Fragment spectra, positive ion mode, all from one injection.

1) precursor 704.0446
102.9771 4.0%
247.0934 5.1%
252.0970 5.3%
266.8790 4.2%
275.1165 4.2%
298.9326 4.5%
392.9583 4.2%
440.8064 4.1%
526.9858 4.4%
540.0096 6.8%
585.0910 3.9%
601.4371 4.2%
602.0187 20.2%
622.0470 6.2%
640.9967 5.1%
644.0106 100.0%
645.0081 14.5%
Best formula C19H21ClF3N3O20 as [M+H]+; not identified further. tR 4.0 min.
Peaks:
102.9771: CH2ClF2O+
640.9967: C17H16ClF2N2O20+ (C2H6FN lost)
645.0081: C17H17ClF3N2O19+ (C2H5NO lost)

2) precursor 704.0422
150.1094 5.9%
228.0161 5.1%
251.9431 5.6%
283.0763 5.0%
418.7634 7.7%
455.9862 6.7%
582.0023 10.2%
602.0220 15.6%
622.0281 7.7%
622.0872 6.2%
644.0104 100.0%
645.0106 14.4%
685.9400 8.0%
C19H22ClF3N3O20+ fits the precursor and fragments; [M+H]+ of C19H21ClF3N3O20. Structure not assigned. tR 4.4 min.
Peaks:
150.1094: C7H14F2N+
622.0872: C18H22F2N3O19+ (CClFO lost)
645.0106: C17H17ClF3N2O19+ (C2H5NO lost)

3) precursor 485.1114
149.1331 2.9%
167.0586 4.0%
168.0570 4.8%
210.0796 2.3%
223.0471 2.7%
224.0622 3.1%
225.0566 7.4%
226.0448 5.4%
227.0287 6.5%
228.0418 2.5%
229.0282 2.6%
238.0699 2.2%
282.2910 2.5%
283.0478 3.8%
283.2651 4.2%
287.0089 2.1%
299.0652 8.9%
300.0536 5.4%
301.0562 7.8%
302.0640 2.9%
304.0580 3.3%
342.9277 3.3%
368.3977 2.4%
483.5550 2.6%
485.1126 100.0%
The ion is C23H21F3N2NaO3S+. This ion alone may not settle the call. (p = 0.90). tR 7.1 min.
Peaks:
149.1331: C11H17+
167.0586: C9H8N2Na+
223.0471: C9H7F3N2Na+
485.1126: C23H21F3N2NaO3S+ (precursor)

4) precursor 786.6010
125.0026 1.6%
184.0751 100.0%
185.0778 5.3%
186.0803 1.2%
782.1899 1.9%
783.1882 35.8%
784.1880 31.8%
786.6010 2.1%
Level 3: PC 36:2 | C44H84NO8P | [M+H]+. tR 9.0 min.
Peaks:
184.0751: C5H15NO4P+
786.6010: C44H85NO8P+ (precursor)

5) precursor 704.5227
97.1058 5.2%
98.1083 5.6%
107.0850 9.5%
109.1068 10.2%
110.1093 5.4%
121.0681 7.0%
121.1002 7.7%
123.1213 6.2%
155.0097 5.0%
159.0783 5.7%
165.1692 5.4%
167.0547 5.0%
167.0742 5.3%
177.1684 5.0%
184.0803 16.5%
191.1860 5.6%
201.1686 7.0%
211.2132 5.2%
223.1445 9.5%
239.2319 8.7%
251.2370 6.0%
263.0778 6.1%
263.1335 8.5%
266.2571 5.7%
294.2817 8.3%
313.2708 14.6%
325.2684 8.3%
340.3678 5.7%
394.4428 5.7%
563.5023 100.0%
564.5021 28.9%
Level 3: PE 33:1 | C38H74NO8P | [M+H]+. Only the total of carbons and double bonds is known. tR 9.7 min.
Peaks:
107.0850: C8H11+
251.2370: C17H31O+
294.2817: C19H36NO+
394.4428: C27H56N+
564.5021: C35H66NO4+

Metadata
MS platform: impact
Run type: blank
Data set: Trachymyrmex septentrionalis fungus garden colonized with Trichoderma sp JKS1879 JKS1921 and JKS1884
Tags: Fungus garden, Trichoderma
